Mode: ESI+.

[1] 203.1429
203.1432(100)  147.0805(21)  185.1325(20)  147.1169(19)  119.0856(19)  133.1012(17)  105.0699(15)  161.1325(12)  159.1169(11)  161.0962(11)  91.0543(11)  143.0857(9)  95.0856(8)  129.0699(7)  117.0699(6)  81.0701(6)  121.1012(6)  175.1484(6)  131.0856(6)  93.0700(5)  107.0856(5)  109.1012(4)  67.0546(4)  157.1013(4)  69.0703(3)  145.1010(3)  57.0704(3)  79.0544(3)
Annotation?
Assigned ions: 185.1325 C14H17+, 147.1169 C11H15+, 147.0805 C10H11O+, 119.0856 C9H11+. The ion is C14H19O+. Confidence 1.00. Retention time: 330 s.

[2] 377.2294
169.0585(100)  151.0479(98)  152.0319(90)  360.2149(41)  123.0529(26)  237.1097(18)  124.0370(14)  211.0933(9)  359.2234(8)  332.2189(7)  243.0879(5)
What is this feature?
No confident match or formula. Retention time: 330 s.

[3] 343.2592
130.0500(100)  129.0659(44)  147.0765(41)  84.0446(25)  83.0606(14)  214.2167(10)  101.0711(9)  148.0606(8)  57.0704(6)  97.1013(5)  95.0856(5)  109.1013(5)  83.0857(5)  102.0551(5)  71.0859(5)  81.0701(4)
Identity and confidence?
Peaks explained: 130.0500 C5H8NO3+, 129.0659 C5H9N2O2+. C18H35N2O4+; most likely C18H34N2O4 as [M+H]+. No structure assigned. Class: Carboxylic acids and derivatives. Confidence 0.97. Retention time: 333 s.

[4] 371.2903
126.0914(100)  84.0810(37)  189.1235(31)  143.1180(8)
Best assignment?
C20H39N2O4+; most likely C20H38N2O4 as [M+H]+. No structure assigned. Class: Carboxylic acids and derivatives. Confidence 0.99. Retention time: 333 s.
Candidates for C20H38N2O4 [M+H]+, with the chance of each: 2-acetamido-6-(dodecanoylamino)hexanoic acid, CCCCCCCCCCCC(=O)NCCCCC(NC(C)=O)C(=O)O, p=35%; CCCCCCCCCCCC(=O)NC(CCCCNC(C)=O)C(=O)O (in silico), p=15%; none of these, p=50%

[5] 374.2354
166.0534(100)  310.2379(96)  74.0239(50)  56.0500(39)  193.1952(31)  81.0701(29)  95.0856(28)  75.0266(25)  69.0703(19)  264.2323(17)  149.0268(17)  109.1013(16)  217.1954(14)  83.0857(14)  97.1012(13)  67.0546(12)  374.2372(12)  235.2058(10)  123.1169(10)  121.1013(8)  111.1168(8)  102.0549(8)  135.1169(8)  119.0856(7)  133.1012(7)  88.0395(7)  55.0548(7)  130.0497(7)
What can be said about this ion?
Main product ions: 310.2379 C18H32NO3+, 166.0534 C5H12NO3S+. Best formula C19H35NO4S as [M+H]+; not identified further. Retention time: 333 s.

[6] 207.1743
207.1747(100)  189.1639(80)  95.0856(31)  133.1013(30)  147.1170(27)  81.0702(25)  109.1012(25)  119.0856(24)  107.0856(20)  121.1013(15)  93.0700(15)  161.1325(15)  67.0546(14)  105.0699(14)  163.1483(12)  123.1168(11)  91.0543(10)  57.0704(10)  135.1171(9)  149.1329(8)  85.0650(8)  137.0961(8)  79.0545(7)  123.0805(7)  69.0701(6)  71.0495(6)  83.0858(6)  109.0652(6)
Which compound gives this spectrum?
Fragments: 189.1639 C14H21+, 133.1013 C10H13+, 95.0856 C7H11+. The ion is C14H23O+. Confidence 1.00. Retention time: 334 s.

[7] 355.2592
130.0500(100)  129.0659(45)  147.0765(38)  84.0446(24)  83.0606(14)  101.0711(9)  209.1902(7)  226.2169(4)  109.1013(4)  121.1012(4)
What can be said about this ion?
Peaks explained: 147.0765 C5H11N2O3+, 130.0500 C5H8NO3+, 129.0659 C5H9N2O2+. C19H35N2O4+; most likely C19H34N2O4 as [M+H]+. No structure assigned. Class: Carboxylic acids and derivatives. Confidence 0.97. Retention time: 334 s.

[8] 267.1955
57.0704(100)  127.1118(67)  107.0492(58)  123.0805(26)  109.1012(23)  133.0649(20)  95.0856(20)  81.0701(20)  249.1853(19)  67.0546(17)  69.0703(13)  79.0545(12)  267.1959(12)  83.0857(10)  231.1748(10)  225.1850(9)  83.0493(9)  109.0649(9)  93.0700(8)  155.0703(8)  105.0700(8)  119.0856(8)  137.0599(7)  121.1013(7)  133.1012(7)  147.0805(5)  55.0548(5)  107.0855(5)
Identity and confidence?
Fragments: 127.1118 C8H15O+, 107.0492 C7H7O+, 57.0704 C4H9+. The ion is C16H27O3+. Confidence 1.00. Retention time: 335 s.

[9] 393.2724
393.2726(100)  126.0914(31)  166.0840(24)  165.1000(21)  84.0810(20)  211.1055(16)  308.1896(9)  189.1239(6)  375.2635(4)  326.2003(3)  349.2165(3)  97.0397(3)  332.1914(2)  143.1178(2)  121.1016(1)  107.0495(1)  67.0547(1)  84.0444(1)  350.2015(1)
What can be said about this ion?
Assigned ions: 166.0840 C7H13NNaO2+, 126.0914 C7H12NO+. C20H38N2NaO4+; most likely C20H38N2O4 as [M+Na]+. No structure assigned. Class: Carboxylic acids and derivatives. Confidence 0.97. Retention time: 335 s.
Candidates for C20H38N2O4 [M+Na]+, with the chance of each: CCCCCCCCCCCC(=O)NC(CCCCNC(C)=O)C(=O)O (in silico), p=21%; none of these, p=79%

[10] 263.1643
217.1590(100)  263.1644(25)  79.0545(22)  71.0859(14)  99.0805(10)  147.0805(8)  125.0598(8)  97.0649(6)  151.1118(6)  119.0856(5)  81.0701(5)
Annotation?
Fragments: 217.1590 C15H21O+, 99.0805 C6H11O+, 79.0545 C6H7+, 71.0859 C5H11+. The ion is C16H23O3+. Confidence 0.99. Retention time: 335 s.

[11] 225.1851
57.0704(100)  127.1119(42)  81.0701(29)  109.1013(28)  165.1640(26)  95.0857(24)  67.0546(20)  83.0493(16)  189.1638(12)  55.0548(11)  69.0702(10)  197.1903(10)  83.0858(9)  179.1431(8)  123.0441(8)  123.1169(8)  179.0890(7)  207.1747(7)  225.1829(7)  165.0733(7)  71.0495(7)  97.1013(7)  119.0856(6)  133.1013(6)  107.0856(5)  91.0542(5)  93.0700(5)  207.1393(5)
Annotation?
Peaks explained: 127.1119 C8H15O+, 57.0704 C4H9+. The ion is C14H25O2+. Confidence 1.00. Retention time: 335 s.

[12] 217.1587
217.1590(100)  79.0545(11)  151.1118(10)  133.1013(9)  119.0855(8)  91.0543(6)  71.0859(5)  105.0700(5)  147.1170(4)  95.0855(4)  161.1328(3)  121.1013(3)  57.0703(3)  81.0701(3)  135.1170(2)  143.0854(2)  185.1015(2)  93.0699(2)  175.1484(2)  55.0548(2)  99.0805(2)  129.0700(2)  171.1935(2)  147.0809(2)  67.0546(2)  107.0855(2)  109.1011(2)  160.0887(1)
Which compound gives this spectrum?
Fragment formulas: 151.1118 C10H15O+, 79.0545 C6H7+. The ion is C15H21O+. Confidence 1.00. Co-elutes with scan 10, which gives this ion as a fragment: possibly formed in the source. Retention time: 337 s.

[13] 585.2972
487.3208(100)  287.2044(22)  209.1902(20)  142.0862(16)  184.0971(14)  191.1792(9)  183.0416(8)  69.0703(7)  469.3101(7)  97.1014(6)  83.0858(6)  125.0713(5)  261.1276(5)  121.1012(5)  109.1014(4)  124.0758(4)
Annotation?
Fragments: 487.3208 C25H47N2O5S+, 287.2044 C16H31O2S+, 209.1902 C14H25O+, 191.1792 C14H23+, 184.0971 C9H14NO3+, 142.0862 C7H12NO2+. C25H50N2O9PS+; most likely C25H49N2O9PS as [M+H]+. No structure assigned. Confidence 0.91. Retention time: 338 s.
Candidates for C25H49N2O9PS [M+H]+, with the chance of each: CCCCCCCCCCCC(O)CC(=O)SCCNC(=O)CCNC(=O)C(O)C(C)(C)COP(=O)(O)O, p=15%; CC(C)(COP(=O)(O)O)C(O)C(=O)NCCC(=O)NCCSC(=O)CCCCCCCCCCCCCO (in silico), p=11%; none of these, p=74%

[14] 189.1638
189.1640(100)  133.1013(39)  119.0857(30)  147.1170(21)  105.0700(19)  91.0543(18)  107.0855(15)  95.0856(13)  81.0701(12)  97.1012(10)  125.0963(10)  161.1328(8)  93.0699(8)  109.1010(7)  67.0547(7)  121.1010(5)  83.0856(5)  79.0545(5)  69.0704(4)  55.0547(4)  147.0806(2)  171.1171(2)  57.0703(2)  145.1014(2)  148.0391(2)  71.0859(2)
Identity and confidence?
Assigned ions: 147.1170 C11H15+, 133.1013 C10H13+, 119.0857 C9H11+, 107.0855 C8H11+, 105.0700 C8H9+, 91.0543 C7H7+. The ion is C14H21+. Confidence 1.00. Retention time: 338 s.

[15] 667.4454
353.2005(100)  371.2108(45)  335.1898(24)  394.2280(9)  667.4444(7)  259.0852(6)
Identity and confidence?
No confident match or formula. Retention time: 340 s.

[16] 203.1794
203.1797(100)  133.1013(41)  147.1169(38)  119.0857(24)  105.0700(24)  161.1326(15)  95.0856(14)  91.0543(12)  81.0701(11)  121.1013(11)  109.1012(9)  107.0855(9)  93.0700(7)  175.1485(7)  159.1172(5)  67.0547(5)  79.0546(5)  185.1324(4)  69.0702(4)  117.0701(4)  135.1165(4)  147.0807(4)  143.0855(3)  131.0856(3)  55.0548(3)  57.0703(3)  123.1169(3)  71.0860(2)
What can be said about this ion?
Main product ions: 147.1169 C11H15+, 133.1013 C10H13+, 119.0857 C9H11+, 105.0700 C8H9+. The ion is C15H23+. Confidence 1.00. Retention time: 340 s.

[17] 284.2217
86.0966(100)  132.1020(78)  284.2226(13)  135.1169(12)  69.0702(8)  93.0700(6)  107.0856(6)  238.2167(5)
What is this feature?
Assigned ions: 135.1169 C10H15+, 132.1020 C6H14NO2+, 107.0856 C8H11+, 93.0700 C7H9+, 86.0966 C5H12N+, 69.0702 C5H9+. C16H30NO3+; most likely C16H29NO3 as [M+H]+. No structure assigned. Confidence 0.73. Retention time: 340 s.

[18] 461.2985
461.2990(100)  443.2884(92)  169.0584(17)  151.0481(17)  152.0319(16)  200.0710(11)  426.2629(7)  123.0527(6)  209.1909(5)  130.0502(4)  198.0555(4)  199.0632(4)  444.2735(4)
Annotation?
C24H42N2NaO5+; most likely C24H42N2O5 as [M+Na]+. No structure assigned. Class: Carboxylic acids and derivatives. Confidence 0.95. Retention time: 341 s.

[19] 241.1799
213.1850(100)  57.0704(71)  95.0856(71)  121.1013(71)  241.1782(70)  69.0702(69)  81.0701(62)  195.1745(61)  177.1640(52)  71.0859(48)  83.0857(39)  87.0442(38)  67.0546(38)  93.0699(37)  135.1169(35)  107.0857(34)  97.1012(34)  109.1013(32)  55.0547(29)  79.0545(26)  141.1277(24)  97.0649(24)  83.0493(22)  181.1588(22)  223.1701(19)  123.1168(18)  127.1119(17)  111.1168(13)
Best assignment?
Assigned ions: 121.1013 C9H13+, 95.0856 C7H11+, 81.0701 C6H9+, 71.0859 C5H11+, 69.0702 C5H9+, 57.0704 C4H9+. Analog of FA 14:1; mass difference +13.9793, +O -H2. So [M+H]+ of C14H24O3. Treat the relationship as a lead only. Retention time: 341 s.

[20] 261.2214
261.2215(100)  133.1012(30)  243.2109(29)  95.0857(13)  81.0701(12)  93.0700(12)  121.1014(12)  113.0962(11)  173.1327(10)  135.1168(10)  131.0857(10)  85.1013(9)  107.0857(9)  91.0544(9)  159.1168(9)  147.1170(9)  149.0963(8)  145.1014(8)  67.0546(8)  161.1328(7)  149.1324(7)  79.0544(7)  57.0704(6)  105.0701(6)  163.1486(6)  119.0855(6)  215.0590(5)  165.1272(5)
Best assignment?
Assigned ions: 243.2109 C18H27+, 133.1012 C10H13+, 121.1014 C9H13+, 95.0857 C7H11+, 93.0700 C7H9+, 81.0701 C6H9+. The ion is C18H29O+. Class: Fatty Acyls. Confidence 1.00. Retention time: 341 s.

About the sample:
Source given for the study: Bacteria
Acquired on: Q Exactive
Preparation in this study: Methanol extraction of cultures; C18 reversed-phase UHPLC, Thermo Q Exactive, positive polarity data-dependent LC-MS/MS.
Strain: JB182
Treatment: iron added
Dataset: Cheese culture extracts 20190516
Repository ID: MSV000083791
